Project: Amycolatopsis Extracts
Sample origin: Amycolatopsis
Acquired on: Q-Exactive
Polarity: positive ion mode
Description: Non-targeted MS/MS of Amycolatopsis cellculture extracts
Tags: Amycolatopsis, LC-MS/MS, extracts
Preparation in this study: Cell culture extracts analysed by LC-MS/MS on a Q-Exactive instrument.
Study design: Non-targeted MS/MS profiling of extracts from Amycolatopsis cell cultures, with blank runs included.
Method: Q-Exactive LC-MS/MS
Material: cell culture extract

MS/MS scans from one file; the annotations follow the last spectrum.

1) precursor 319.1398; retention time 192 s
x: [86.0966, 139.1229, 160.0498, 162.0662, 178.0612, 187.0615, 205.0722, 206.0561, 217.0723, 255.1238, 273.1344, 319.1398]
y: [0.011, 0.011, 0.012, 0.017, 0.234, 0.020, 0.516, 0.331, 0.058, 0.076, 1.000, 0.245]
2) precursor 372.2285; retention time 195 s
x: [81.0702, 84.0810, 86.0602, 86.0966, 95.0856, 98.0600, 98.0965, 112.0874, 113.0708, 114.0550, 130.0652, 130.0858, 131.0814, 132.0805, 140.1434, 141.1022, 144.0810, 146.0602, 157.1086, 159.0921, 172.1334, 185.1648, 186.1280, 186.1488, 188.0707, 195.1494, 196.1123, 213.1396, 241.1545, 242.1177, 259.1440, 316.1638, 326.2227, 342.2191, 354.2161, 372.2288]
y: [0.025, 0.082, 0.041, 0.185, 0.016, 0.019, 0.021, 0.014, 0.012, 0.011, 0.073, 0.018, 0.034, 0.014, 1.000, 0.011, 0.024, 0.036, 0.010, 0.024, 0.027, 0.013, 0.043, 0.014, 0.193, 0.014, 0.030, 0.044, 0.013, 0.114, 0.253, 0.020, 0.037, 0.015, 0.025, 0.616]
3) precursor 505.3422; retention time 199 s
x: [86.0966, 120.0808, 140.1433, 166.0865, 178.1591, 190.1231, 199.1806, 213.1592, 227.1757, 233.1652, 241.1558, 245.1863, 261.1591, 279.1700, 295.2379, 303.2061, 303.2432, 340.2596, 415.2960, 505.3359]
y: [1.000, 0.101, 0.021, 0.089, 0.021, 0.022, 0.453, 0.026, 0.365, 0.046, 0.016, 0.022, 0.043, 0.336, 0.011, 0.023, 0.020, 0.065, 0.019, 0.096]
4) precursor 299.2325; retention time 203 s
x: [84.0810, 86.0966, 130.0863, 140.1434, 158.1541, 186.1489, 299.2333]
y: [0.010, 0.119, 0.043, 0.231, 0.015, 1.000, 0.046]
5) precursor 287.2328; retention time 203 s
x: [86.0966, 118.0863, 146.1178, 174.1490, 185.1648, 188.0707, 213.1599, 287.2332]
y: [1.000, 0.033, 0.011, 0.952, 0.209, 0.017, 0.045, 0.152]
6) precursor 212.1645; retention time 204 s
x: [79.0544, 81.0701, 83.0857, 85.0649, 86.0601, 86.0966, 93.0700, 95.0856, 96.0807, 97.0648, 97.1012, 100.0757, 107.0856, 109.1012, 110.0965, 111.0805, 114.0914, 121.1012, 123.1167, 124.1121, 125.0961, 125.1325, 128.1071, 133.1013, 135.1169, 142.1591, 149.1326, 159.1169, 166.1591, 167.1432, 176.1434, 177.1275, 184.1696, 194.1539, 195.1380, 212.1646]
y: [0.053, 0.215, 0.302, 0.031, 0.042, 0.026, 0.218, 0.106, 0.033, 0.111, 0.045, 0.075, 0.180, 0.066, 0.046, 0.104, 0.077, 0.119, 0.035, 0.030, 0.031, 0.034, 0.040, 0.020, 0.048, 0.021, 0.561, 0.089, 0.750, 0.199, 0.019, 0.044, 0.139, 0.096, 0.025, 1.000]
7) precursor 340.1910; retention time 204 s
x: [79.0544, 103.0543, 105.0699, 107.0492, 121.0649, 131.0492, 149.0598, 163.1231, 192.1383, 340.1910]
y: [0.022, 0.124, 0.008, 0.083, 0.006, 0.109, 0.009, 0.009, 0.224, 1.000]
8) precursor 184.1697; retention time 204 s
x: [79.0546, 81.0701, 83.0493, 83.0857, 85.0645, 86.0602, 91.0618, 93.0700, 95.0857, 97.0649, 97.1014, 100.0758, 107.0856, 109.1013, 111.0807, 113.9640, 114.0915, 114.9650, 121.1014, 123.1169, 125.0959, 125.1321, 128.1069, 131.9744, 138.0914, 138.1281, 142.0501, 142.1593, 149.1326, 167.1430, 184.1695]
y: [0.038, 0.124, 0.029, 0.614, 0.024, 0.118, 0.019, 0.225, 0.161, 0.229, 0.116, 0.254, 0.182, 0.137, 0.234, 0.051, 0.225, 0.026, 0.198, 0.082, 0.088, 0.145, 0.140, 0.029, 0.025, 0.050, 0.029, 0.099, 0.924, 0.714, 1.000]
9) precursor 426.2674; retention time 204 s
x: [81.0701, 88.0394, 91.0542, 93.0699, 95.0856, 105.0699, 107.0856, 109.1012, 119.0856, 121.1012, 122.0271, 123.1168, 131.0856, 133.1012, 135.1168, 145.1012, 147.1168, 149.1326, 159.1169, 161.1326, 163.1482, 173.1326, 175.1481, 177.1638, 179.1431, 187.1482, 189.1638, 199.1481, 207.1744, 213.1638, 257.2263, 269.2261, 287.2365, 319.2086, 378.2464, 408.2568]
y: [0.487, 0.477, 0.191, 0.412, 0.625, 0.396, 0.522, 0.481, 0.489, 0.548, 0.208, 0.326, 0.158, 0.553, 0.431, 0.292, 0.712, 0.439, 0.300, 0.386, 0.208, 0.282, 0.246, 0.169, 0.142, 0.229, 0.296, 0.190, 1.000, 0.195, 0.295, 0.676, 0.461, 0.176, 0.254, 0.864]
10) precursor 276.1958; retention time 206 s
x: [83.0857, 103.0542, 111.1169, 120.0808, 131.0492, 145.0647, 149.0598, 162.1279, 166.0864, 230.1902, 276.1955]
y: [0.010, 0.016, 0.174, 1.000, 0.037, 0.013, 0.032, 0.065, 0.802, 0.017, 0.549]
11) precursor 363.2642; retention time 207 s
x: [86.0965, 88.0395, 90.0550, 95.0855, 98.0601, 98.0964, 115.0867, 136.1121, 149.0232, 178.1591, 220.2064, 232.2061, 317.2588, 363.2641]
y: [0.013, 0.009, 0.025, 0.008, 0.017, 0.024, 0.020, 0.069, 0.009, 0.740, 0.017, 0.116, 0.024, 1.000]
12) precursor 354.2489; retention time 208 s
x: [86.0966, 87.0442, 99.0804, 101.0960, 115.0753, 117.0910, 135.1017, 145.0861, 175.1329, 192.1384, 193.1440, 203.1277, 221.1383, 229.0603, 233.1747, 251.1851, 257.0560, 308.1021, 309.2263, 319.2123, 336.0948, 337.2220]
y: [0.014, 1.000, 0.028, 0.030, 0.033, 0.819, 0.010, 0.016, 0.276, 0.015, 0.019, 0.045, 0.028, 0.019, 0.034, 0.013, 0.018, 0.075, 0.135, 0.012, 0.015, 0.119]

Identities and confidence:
1 (319.1398): Ion C15H19N4O4+, likely [M+H]+ of C15H18N4O4; structure open. Class: Carboxylic acids and derivatives.
Peak formulas, by exact mass: 319.1398 C15H19N4O4+ precursor | 273.1344 C14H17N4O2+ (CH2O2 lost) | 255.1238 C14H15N4O+ (CH2O2 + H2O lost) | 217.0723 C10H9N4O2+ | 206.0561 C9H8N3O3+ | 205.0722 C9H9N4O2+ | 178.0612 C8H8N3O2+
Structure candidates for C15H18N4O4 [M+H]+, most likely first: CCC(C)C(NC(=O)c1ccc2nc(C)[nH]c(=O)c2n1)C(=O)O (in silico), p=0.15 | none of these, p=0.85
2 (372.2285): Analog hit: Leu-Trp | CC(C)CC(N)C(=O)NC(Cc1c[nH]c2ccccc12)C(=O)O | [M+H]+ | delta +54.0470 | +C4H6. 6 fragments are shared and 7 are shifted. So [M+H]+ of C21H29N3O3. Treat the relationship as a lead only.
Peak formulas, by exact mass: 372.2288 C21H30N3O3+ precursor | 259.1440 C15H19N2O2+ | 242.1177 C15H16NO2+ | 241.1545 C12H21N2O3+ | 213.1396 C14H17N2+ | 195.1494 C11H19N2O+ | 188.0707 C11H10NO2+ | 186.1488 C10H20NO2+ | 186.1280 C13H16N+ | 159.0921 C10H11N2+ | 146.0602 C9H8NO+ | 144.0810 C10H10N+ | 141.1022 C7H13N2O+ | 140.1434 C9H18N+ | 132.0805 C9H10N+ | 130.0858 C6H12NO2+ | 130.0652 C9H8N+ | 86.0966 C5H12N+
3 (505.3422): Ion C27H45N4O5+, likely [M+H]+ of C27H44N4O5; structure open. Class: Polypeptides.
Peak formulas, by exact mass: 505.3359 C27H45N4O5+ precursor | 340.2596 C18H34N3O3+ | 279.1700 C15H23N2O3+ | 261.1591 C15H21N2O2+ | 233.1652 C14H21N2O+ | 227.1757 C12H23N2O2+ | 199.1806 C11H23N2O+ | 166.0865 C9H12NO2+ | 120.0808 C8H10N+ | 86.0966 C5H12N+
4 (299.2325): Formula C16H30N2O3 ([M+H]+), rings plus double bonds: 3. No structure assigned.
Peak formulas, by exact mass: 299.2333 C16H31N2O3+ precursor | 186.1489 C10H20NO2+ | 140.1434 C9H18N+ | 130.0863 C6H12NO2+ | 86.0966 C5H12N+
5 (287.2328): Ion C15H31N2O3+, likely [M+H]+ of C15H30N2O3; structure open. Class: Carboxylic acids and derivatives.
Peak formulas, by exact mass: 287.2332 C15H31N2O3+ precursor | 213.1599 C11H21N2O2+ (C4H10O lost) | 185.1648 C10H21N2O+ | 174.1490 C9H20NO2+ | 86.0966 C5H12N+
6 (212.1645): Composition C12H22NO2+; not identified further.
Peak formulas, by exact mass: 212.1646 C12H22NO2+ precursor | 194.1539 C12H20NO+ (H2O lost) | 184.1696 C11H22NO+ (CO lost) | 177.1275 C12H17O+ (H2O + NH3 lost) | 167.1432 C11H19O+ (CH3NO lost) | 166.1591 C11H20N+ (CH2O2 lost) | 159.1169 C12H15+ (2 H2O + NH3 lost) | 149.1326 C11H17+ (CH5NO2 lost) | 135.1169 C10H15+ (C2H7NO2 lost) | 128.1071 C7H14NO+ (C5H8O lost) | 125.1325 C9H17+ (C3H5NO2 lost) | 125.0961 C8H13O+ (C4H9NO lost) | 124.1121 C8H14N+ (C4H8O2 lost) | 123.1167 C9H15+ (C3H7NO2 lost) | 121.1012 C9H13+ (C3H9NO2 lost) | 114.0914 C6H12NO+ (C6H10O lost) | 111.0805 C7H11O+ | 110.0965 C7H12N+ | 109.1012 C8H13+ | 107.0856 C8H11+ | 100.0757 C5H10NO+ | 97.1012 C7H13+ | 97.0648 C6H9O+ | 96.0807 C6H10N+ | 95.0856 C7H11+ | 93.0700 C7H9+ | 86.0601 C4H8NO+ | 85.0649 C5H9O+ | 83.0857 C6H11+ | 81.0701 C6H9+ | 79.0544 C6H7+
7 (340.1910): Composition C21H26NO3+; not identified further.
Peak formulas, by exact mass: 340.1910 C21H26NO3+ precursor | 192.1383 C12H18NO+ | 149.0598 C9H9O2+ | 131.0492 C9H7O+ | 107.0492 C7H7O+ | 103.0543 C8H7+ | 79.0544 C6H7+
8 (184.1697): Composition C11H22NO+; not identified further.
Peak formulas, by exact mass: 184.1695 C11H22NO+ precursor | 167.1430 C11H19O+ (NH3 lost) | 149.1326 C11H17+ (H2O + NH3 lost) | 142.1593 C9H20N+ (C2H2O lost) | 138.1281 C9H16N+ (C2H6O lost) | 128.1069 C7H14NO+ (C4H8 lost) | 125.1321 C9H17+ (C2H5NO lost) | 125.0959 C8H13O+ (C3H9N lost) | 123.1169 C9H15+ (C2H7NO lost) | 121.1014 C9H13+ (C2H9NO lost) | 114.0915 C6H12NO+ (C5H10 lost) | 111.0807 C7H11O+ (C4H11N lost) | 109.1013 C8H13+ (C3H9NO lost) | 107.0856 C8H11+ (C3H11NO lost) | 100.0758 C5H10NO+ (C6H12 lost) | 97.1014 C7H13+ (C4H9NO lost) | 97.0649 C6H9O+ (C5H13N lost) | 95.0857 C7H11+ (C4H11NO lost) | 93.0700 C7H9+ (C4H13NO lost) | 86.0602 C4H8NO+ (C7H14 lost) | 83.0857 C6H11+ | 81.0701 C6H9+ | 79.0546 C6H7+
9 (426.2674): Ion C23H40NO4S+, likely [M+H]+ of C23H39NO4S; structure open. Class: Prenol lipids.
Peak formulas, by exact mass: 408.2568 C23H38NO3S+ (H2O lost) | 378.2464 C22H36NO2S+ (CH4O2 lost) | 319.2086 C20H31OS+ | 287.2365 C20H31O+ | 269.2261 C20H29+ | 257.2263 C19H29+ | 213.1638 C16H21+ | 207.1744 C14H23O+ | 199.1481 C15H19+ | 189.1638 C14H21+ | 187.1482 C14H19+ | 179.1431 C12H19O+ | 177.1638 C13H21+ | 175.1481 C13H19+ | 173.1326 C13H17+ | 163.1482 C12H19+ | 161.1326 C12H17+ | 159.1169 C12H15+ | 149.1326 C11H17+ | 147.1168 C11H15+ | 145.1012 C11H13+ | 135.1168 C10H15+ | 133.1012 C10H13+ | 131.0856 C10H11+ | 123.1168 C9H15+ | 122.0271 C3H8NO2S+ | 121.1012 C9H13+ | 119.0856 C9H11+ | 109.1012 C8H13+ | 107.0856 C8H11+ | 105.0699 C8H9+ | 95.0856 C7H11+ | 93.0699 C7H9+ | 91.0542 C7H7+ | 88.0394 C3H6NO2+ | 81.0701 C6H9+
10 (276.1958): Ion C17H26NO2+, likely [M+H]+ of C17H25NO2; structure open.
Peak formulas, by exact mass: 276.1955 C17H26NO2+ precursor | 166.0864 C9H12NO2+ | 162.1279 C11H16N+ | 120.0808 C8H10N+ | 111.1169 C8H15+
Structure candidates for C17H25NO2 [M+H]+, most likely first: 2-(cyclooctylamino)-3-phenylpropanoic acid, O=C(O)C(Cc1ccccc1)NC1CCCCCCC1, p=0.15 | CC1CC(C)(C)CC1NC(Cc1ccccc1)C(=O)O, p=0.06 | 2-(6-methylhept-5-en-2-ylamino)-3-phenylpropanoic acid, CC(C)=CCCC(C)NC(Cc1ccccc1)C(=O)O, p=0.04 | none of these, p=0.75
11 (363.2642): Composition C21H35N2O3+; not identified further.
Peak formulas, by exact mass: 363.2641 C21H35N2O3+ precursor | 232.2061 C16H26N+ | 178.1591 C12H20N+ | 136.1121 C9H14N+
12 (354.2489): Ion C16H36NO7+, likely [M+NH4]+ of C16H32O7; structure open.
Peak formulas, by exact mass: 337.2220 C16H33O7+ (NH3 lost) | 309.2263 C15H33O6+ (CH3NO lost) | 175.1329 C9H19O3+ | 117.0910 C6H13O2+ | 87.0442 C4H7O2+
Structure candidates for C16H32O7 [M+NH4]+, most likely first: CC(O)COC(C)COC(C)COC(C)COC(C)COC=O (in silico), p=0.08 | O=COCCCOCCCOCCCOCCCOCCCO (in silico), p=0.06 | none of these, p=0.86
